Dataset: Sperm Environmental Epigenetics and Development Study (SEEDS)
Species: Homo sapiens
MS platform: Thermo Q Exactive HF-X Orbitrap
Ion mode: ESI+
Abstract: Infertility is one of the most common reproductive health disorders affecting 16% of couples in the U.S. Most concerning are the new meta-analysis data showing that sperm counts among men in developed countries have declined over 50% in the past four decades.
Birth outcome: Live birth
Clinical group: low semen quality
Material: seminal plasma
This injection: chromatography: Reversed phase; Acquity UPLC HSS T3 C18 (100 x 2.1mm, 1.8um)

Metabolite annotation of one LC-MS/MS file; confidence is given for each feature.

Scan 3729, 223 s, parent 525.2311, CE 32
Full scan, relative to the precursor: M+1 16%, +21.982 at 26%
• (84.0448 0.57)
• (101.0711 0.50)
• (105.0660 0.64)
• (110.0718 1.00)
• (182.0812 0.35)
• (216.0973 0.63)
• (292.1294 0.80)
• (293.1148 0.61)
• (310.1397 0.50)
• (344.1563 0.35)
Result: Likely formula C22H32N6O9 ([M+H]+, ion C22H33N6O9+). Class: Polypeptides. (p = 0.97).
Ranked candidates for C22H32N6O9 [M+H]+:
- NC(=O)CCC(NC(=O)C(N)CO)C(=O)NC(CCC(N)=O)C(=O)NC(Cc1ccc(O)cc1)C(=O)O (in silico) 21%
- not listed 79%
Assigned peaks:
- 344.1563: C13H22N5O6+
- 310.1397: C14H20N3O5+
- 292.1294: C14H18N3O4+
- 216.0973: C8H14N3O4+
- 182.0812: C9H12NO3+
- 110.0718: C5H8N3+
- 105.0660: C3H9N2O2+
- 101.0711: C4H9N2O+
- 84.0448: C4H6NO+

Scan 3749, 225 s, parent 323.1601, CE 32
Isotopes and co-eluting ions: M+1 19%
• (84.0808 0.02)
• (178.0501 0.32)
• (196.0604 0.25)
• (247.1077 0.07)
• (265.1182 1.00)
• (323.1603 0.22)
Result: Tentative composition C16H23N2O5+. (p = 0.64).
Assigned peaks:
- 323.1603: C16H23N2O5+ (precursor)
- 265.1182: C13H17N2O4+ (C3H6O lost)
- 247.1077: C13H15N2O3+ (C3H8O2 lost)
- 196.0604: C9H10NO4+
- 178.0501: C9H8NO3+

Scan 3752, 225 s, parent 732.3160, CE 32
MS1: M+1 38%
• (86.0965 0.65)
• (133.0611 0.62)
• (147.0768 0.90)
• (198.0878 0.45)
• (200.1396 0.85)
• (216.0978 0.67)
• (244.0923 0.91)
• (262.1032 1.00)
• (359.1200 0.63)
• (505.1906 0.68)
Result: C37H43FN7O8+ fits the precursor and fragments; [M+H]+ of C37H42FN7O8. Structure not assigned.
Assigned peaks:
- 244.0923: C9H14N3O5+
- 216.0978: C8H14N3O4+
- 200.1396: C9H18N3O2+
- 147.0768: C5H11N2O3+
- 133.0611: C4H9N2O3+
- 86.0965: C5H12N+

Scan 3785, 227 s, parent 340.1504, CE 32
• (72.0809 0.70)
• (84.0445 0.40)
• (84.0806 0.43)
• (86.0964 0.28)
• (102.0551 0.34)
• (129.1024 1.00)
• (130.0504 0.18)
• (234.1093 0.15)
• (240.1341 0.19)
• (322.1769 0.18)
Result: Likely formula C15H21N3O6 ([M+H]+, ion C15H22N3O6+). (p = 0.96).
Ranked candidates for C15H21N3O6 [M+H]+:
- Ser-Phe-Ser, NC(CO)C(=O)NC(Cc1ccccc1)C(=O)NC(CO)C(=O)O 10%
- Phe-Ser-Ser, NC(Cc1ccccc1)C(=O)NC(CO)C(=O)NC(CO)C(=O)O 4%
- not listed 86%
Assigned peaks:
- 240.1341: C11H18N3O3+
- 234.1093: C8H16N3O5+
- 130.0504: C5H8NO3+
- 129.1024: C6H13N2O+
- 102.0551: C4H8NO2+
- 86.0964: C5H12N+
- 84.0806: C5H10N+
- 84.0445: C4H6NO+
- 72.0809: C4H10N+

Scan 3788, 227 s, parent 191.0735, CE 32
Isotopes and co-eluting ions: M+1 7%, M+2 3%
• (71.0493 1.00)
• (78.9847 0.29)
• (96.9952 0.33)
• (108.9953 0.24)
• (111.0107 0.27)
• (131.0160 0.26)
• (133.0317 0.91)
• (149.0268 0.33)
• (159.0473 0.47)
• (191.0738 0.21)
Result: Precursor ion composition C8H15O3S+; no structure assigned.
Assigned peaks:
- 191.0738: C8H15O3S+ (precursor)
- 159.0473: C7H11O2S+ (CH4O lost)
- 149.0268: C5H9O3S+ (C3H6 lost)
- 133.0317: C5H9O2S+ (C3H6O lost)
- 131.0160: C5H7O2S+ (C3H8O lost)
- 111.0107: C2H7O3S+ (C6H8 lost)
- 108.9953: C2H5O3S+ (C6H10 lost)
- 96.9952: CH5O3S+ (C7H10 lost)
- 78.9847: CH3O2S+
- 71.0493: C4H7O+
